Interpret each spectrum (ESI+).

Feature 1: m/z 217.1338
70.066(10000) C4H8N+; 79.054(226); 80.948(157); 82.065(226); 85.113(163); 91.867(191); 105.070(691) C8H9+; 120.081(4331) C8H10N+; 121.084(221); 141.183(209); 148.076(632) C9H10NO+; 157.026(383); 170.097(229); 172.112(8755) C12H14N+; 173.115(302); 189.139(557) C12H17N2+; 207.028(211); 217.134(3892) precursor.
ID: Ion C13H17N2O+, likely [M+H]+ of C13H16N2O; structure open. Observed at 2.9 min.

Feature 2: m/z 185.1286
55.055(263); 57.070(218); 58.066(10000) C3H8N+; 59.050(3640) C3H7O+; 72.081(1611) C4H10N+; 82.065(464) C5H8N+; 84.960(206); 86.097(1332) C5H12N+; 126.955(136); 128.070(758) C6H10NO2+; 169.071(121); 185.129(983) precursor.
ID: The ion is C9H17N2O2+. Observed at 2.2 min.

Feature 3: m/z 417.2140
70.065(4097) C4H8N+; 84.045(357); 85.864(246); 86.097(928) C5H12N+; 91.867(624); 110.071(625) C5H8N3+; 116.071(1974) C5H10NO2+; 120.081(4006) C8H10N+; 127.087(8486) C6H11N2O+; 136.076(266); 155.082(10000) C7H11N2O2+; 157.135(431); 176.798(261); 253.721(302); 263.139(651) C14H19N2O3+; 274.155(648) C15H20N3O2+; 302.151(1810) C16H20N3O3+; 352.053(313).
ID: Ion C21H29N4O5+, likely [M+H]+ of C21H28N4O5; structure open. Observed at 2.8 min.
Possible structures for C21H28N4O5 [M+H]+ (probability): NCC(=O)N1CCCC1C(=O)NC(Cc1ccccc1)C(=O)N1CCCC1C(=O)O (in silico), p=21%; not listed, p=79%

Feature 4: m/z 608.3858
73.065(169) C4H9O+; 87.044(1190) C4H7O2+; 89.060(10000) C4H9O2+; 90.063(171); 107.070(117); 117.091(122) C6H13O2+; 131.070(331); 133.086(5439) C6H13O3+; 134.089(178); 175.096(206); 177.112(1306) C8H17O4+; 221.138(195) C10H21O5+.
ID: [M+NH4]+ of C26H54O14. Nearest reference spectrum HO-PEG13-OH, OCCOCCOCCOCCOCCOCCOCCOCCOCCOCCOCCOCCOCCO; the fit is partial, so an isomer is as likely. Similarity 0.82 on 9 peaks. Observed at 3.1 min.

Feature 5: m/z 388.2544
64.075(100); 70.066(188); 73.065(147); 86.097(139); 87.044(444) C4H7O2+; 89.060(10000) C4H9O2+ (piece *CCOCCO); 90.063(166); 110.071(112); 133.086(5391) C6H13O3+ (piece *CCOCCOCCO); 177.112(1704) C8H17O4+ (piece *CCOCCOCCOCCO); 195.124(109); 221.139(148); 239.147(127); 283.175(282); 291.176(125); 327.201(222); 371.228(1799) C16H35O9+.
ID: Octaethylene glycol, OCCOCCOCCOCCOCCOCCOCCOCCO; C16H34O9, [M+NH4]+. No standard was run. Class: Organooxygen compounds. Observed at 2.5 min.
Possible structures for C16H34O9 [M+NH4]+ (probability): Octaethylene glycol, OCCOCCOCCOCCOCCOCCOCCOCCO, p=90%; not listed, p=10%

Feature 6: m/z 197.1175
72.081(202); 91.054(700) C7H7+; 93.070(869) C7H9+; 95.049(264) C6H7O+; 105.070(609) C8H9+; 107.086(3896) C8H11+; 107.850(218); 108.994(655); 109.101(245) C8H13+; 119.085(233) C9H11+; 121.065(560) C8H9O+; 126.021(240); 127.973(206); 133.101(3521) C10H13+; 135.117(4944) C10H15+; 136.120(302); 137.096(434) C9H13O+; 151.112(327) C10H15O+; 161.096(2495) C11H13O+; 179.107(10000) C11H15O2+; 180.110(415); 197.117(7114) precursor.
ID: C11H16O3, seen as [M+H]+. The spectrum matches Loliolide, CC1(C)CC(O)CC2(C)OC(=O)C=C12 (MSI level 2). Belongs to Organoheterocyclic compounds > Benzofurans. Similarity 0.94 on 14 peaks. Observed at 3.0 min.

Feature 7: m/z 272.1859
60.081(807) C3H10N+; 83.086(949) C6H11+; 85.029(10000) C4H5O2+; 86.032(141); 111.081(409) C7H11O+; 144.102(122); 213.112(2124) C11H17O4+; 214.117(116); 272.186(5020) precursor.
ID: Level 3: CAR 7:1 | C14H25NO4 | [M+H]+. Double-bond position and branching are not determined. Observed at 2.7 min.

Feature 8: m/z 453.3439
69.070(294) C5H9+; 96.081(2018) C6H10N+; 113.107(1300) C6H13N2+; 114.091(5967) C6H12NO+; 115.075(121); 115.094(154); 208.181(370) C12H22N3+; 209.165(5957) C12H21N2O+; 210.148(157); 210.167(336); 226.192(1559) C12H24N3O+; 227.175(887) C12H23N2O2+; 228.160(1680) C12H22NO3+; 229.163(90); 321.266(269); 322.249(4619) C18H32N3O2+; 323.254(497); 339.275(425) C18H35N4O2+; 340.259(640) C18H34N3O3+; 435.333(7271) C24H43N4O3+; 436.337(945); 453.344(10000) precursor.
ID: The ion is C24H45N4O4+. Class: Lactams. Observed at 2.9 min.

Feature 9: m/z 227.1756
64.978(159); 71.086(110); 72.045(424) C3H6NO+; 86.097(10000) C5H12N+; 87.100(217); 90.977(696); 98.096(431) C6H12N+; 110.939(105); 114.091(1637) C6H12NO+; 121.065(143); 138.970(167); 148.066(150); 154.159(1582) C10H20N+; 171.113(116); 182.154(3821) C11H20NO+; 183.158(107); 199.180(1103) C11H23N2O+; 203.938(105); 227.176(5234) precursor.
ID: The ion is C12H23N2O2+. Class: Carboxylic acids and derivatives. Observed at 3.5 min.

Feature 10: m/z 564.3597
73.065(172) C4H9O+; 87.044(1026) C4H7O2+; 89.060(10000) C4H9O2+ (piece *CCOCCO); 90.063(171); 117.091(106) C6H13O2+; 131.070(306) C6H11O3+; 133.086(5391) C6H13O3+ (piece *CCOCCOCCO); 134.089(147); 175.097(154) C8H15O4+; 177.112(1276) C8H17O4+ (piece *CCOCCOCCOCCO); 221.139(183) C10H21O5+ (piece *CCOCCOCCOCCOCCO); 547.334(125) C24H51O13+.
ID: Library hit: dodecaethylene glycol; C24H50O13; [M+NH4]+; OCCOCCOCCOCCOCCOCCOCCOCCOCCOCCOCCOCCO. (Organic oxygen compounds > Organooxygen compounds). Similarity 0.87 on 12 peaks. Observed at 3.0 min.

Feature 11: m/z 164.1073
55.935(558); 72.937(402); 83.049(293) C5H7O+; 90.948(405); 91.054(232) C7H7+; 91.867(441); 93.070(178) C7H9+; 94.065(275) C6H8N+; 105.935(349); 107.086(544) C8H11+; 108.081(191) C7H10N+; 113.964(1037); 119.085(192) C9H11+; 120.081(1431) C8H10N+; 121.102(339) C9H13+; 131.974(365); 135.117(196); 136.112(930) C9H14N+; 141.978(359); 145.102(188); 146.097(177) C10H12N+; 164.107(10000) precursor.
ID: The ion is C10H14NO+. Observed at 3.4 min.

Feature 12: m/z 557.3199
70.066(5601) C4H8N+; 72.081(3889) C4H10N+; 112.087(1674) C5H10N3+; 115.087(1821) C5H11N2O+; 127.086(3621) C6H11N2O+; 138.066(784) C6H8N3O+; 152.082(767) C7H10N3O+; 155.082(3071) C7H11N2O2+; 169.109(1505) C7H13N4O+; 185.104(1080) C7H13N4O2+; 197.103(1344) C8H13N4O2+; 197.128(1779) C10H17N2O2+; 217.134(1830) C13H17N2O+; 239.150(9160) C11H19N4O2+; 242.124(859); 256.177(3745) C11H22N5O2+; 274.155(769) C15H20N3O2+; 296.173(1142) C15H24N2O4+•; 313.201(789) C17H29O5+; 529.325(10000) C26H41N8O4+; 530.330(1099); 557.320(7285) precursor.
ID: Ion C27H41N8O5+, likely [M+H]+ of C27H40N8O5; structure open. Class: Carboxylic acids and derivatives. Observed at 2.7 min.

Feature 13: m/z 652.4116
70.066(105); 73.065(179) C4H9O+; 87.044(1375) C4H7O2+; 89.060(10000) C4H9O2+; 90.063(190); 117.091(173) C6H13O2+; 131.070(365) C6H11O3+; 133.086(5327) C6H13O3+; 134.089(109); 175.097(245) C8H15O4+; 177.112(1392) C8H17O4+; 221.139(153) C10H21O5+.
ID: C28H58O15, [M+NH4]+: HO-PEG14-OH or an isomer (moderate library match). OCCOCCOCCOCCOCCOCCOCCOCCOCCOCCOCCOCCOCCOCCO. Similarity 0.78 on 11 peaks. Observed at 3.1 min.

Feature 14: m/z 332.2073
69.928(235); 87.044(308); 89.060(5308) C4H9O2+; 93.070(1296) C7H9+; 121.065(10000) C8H9O+; 133.086(3064) C6H13O3+; 147.081(600) C10H11O+; 165.091(3945) C10H13O2+; 169.122(312); 209.117(863); 250.103(326); 277.876(336); 315.180(1927) C16H27O6+.
ID: The ion is C16H30NO6+. Class: Phenol ethers. Observed at 3.8 min.

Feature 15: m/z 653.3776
70.065(10000) C4H8N+; 84.045(2032) C4H6NO+; 84.081(6060) C5H10N+; 86.097(4033) C5H12N+; 101.071(1285) C4H9N2O+; 125.071(3677) C6H9N2O+; 129.102(2781) C6H13N2O+; 130.065(876) C9H8N+; 159.092(3977) C10H11N2+; 169.134(928) C9H17N2O+; 195.113(1698) C10H15N2O2+; 208.144(924) C11H18N3O+; 226.156(1611) C11H20N3O2+; 240.134(754) C11H18N3O3+; 248.139(874) C13H18N3O2+; 255.150(1247) C16H19N2O+; 256.145(3223) C15H18N3O+; 265.166(1244); 272.177(2013) C18H24O2+•; 284.140(6445) C16H18N3O2+; 336.203(1903) C16H26N5O3+; 337.187(2365) C16H25N4O4+.
ID: Ion C33H49N8O6+, likely [M+H]+ of C33H48N8O6; structure open. Class: Carboxylic acids and derivatives. Observed at 2.8 min.

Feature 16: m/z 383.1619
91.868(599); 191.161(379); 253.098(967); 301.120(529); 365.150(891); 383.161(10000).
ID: No confident match or formula. Observed at 3.7 min.

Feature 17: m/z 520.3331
70.065(247); 73.065(154) C4H9O+; 87.044(861) C4H7O2+; 89.060(10000) C4H9O2+ (piece *CCOCCO); 90.063(134); 131.071(235) C6H11O3+; 133.086(5571) C6H13O3+ (piece *CCOCCOCCO); 175.097(122) C8H15O4+; 177.112(1284) C8H17O4+ (piece *CCOCCOCCOCCO); 221.139(211) C10H21O5+ (piece *CCOCCOCCOCCOCCO); 503.306(262) C22H47O12+.
ID: [M+NH4]+ of undecaethylene glycol (C22H46O12); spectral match. OCCOCCOCCOCCOCCOCCOCCOCCOCCOCCOCCO. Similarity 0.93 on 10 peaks. Observed at 2.9 min.

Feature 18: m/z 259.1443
57.070(2539) C4H9+; 85.065(1992) C5H9O+; 94.065(413); 128.107(258); 130.065(4539) C9H8N+; 131.068(164); 132.044(2827) C8H6NO+; 146.060(591); 157.076(7310) C10H9N2+; 158.060(6460) C10H8NO+; 159.064(322); 175.087(10000) C10H11N2O+; 176.090(492); 185.071(119); 188.107(323); 216.102(212); 241.134(112) C15H17N2O+; 259.144(4470) precursor.
ID: Level 3: related to the [M+H]+ ion of C5:0 Serotonin, CCCCC(=O)NCCc1c[nH]c2ccc(O)cc12, with -H2 (-2.0157 Da). (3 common, 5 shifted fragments) So [M+H]+ of C15H18N2O2. Reads as two fewer hydrogens (one more ring or double bond). The formula is firmer than the structure. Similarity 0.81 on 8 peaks. Observed at 3.5 min.

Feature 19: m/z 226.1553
70.065(950) C4H8N+; 84.056(142); 84.081(1042) C5H10N+; 86.097(108); 86.104(109); 90.977(1126); 91.865(165); 91.869(155); 101.035(107); 110.003(138); 116.071(110); 125.071(1632) C6H9N2O+; 129.103(209); 153.066(204); 154.074(200); 156.114(134); 167.081(1040) C8H11N2O2+; 181.134(500) C10H17N2O+; 208.944(134); 209.129(10000) C11H17N2O2+; 210.131(316); 226.155(5107) precursor.
ID: The ion is C11H20N3O2+. Observed at 2.8 min.

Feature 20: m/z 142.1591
55.055(3601) C4H7+; 56.058(110); 56.943(152); 57.070(1444) C4H9+; 67.055(109); 69.070(8604) C5H9+; 70.074(303); 71.086(108); 72.937(264); 83.086(5908) C6H11+; 84.089(280); 90.948(137); 97.101(135); 113.964(566); 131.974(140); 142.159(10000) precursor.
ID: The ion is C9H20N+. Observed at 3.5 min.

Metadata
Organism: Pseudomonas psychrophila
MS platform: Q Exactive
Preparation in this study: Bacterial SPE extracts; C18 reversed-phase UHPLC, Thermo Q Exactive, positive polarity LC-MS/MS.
Sample metadata: method: C18 RP, positive, Q Exactive
Data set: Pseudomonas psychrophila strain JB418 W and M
